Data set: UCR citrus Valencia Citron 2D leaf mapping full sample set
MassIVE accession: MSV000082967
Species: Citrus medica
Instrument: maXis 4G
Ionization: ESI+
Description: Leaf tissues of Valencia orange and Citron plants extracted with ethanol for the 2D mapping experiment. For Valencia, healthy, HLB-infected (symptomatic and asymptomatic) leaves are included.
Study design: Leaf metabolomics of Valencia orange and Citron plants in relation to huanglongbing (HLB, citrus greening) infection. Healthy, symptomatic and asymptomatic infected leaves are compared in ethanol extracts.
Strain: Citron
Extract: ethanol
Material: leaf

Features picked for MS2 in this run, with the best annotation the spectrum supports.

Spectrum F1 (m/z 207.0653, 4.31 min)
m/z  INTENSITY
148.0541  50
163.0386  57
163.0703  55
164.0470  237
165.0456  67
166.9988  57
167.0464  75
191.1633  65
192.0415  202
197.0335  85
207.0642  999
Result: Likely formula C11H10O4 ([M+H]+, ion C11H11O4+).
Chance of each structure for C11H10O4 [M+H]+: Eugenin, COc1cc(O)c2c(=O)cc(C)oc2c1: 30% | 7-hydroxy-5-methoxy-3-methylchromen-2-one, COc1cc(O)cc2oc(=O)c(C)cc12: 9% | 7-hydroxy-8-methoxy-3-methylchromen-2-one, COc1c(O)ccc2cc(C)c(=O)oc12: 4% | Citropten, COc1cc(OC)c2ccc(=O)oc2c1: 4% | COc1cc(O)cc2oc(C)cc(=O)c12: 3% | other: 50%
Peak formulas, by exact mass: 207.0642 = precursor | 163.0386 = C9H7O3+ loss of C2H4O

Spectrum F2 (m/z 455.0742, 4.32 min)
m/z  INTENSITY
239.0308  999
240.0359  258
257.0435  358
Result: The ion is C24H16NaO8+. Likely class: Coumarins and derivatives.
Peak formulas, by exact mass: 239.0308 = C12H8NaO4+

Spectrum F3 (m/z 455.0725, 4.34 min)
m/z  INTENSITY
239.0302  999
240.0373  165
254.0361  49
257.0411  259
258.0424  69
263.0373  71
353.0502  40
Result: The ion is C24H16NaO8+.
Peak formulas, by exact mass: 257.0411 = C12H10NaO5+ | 239.0302 = C12H8NaO4+
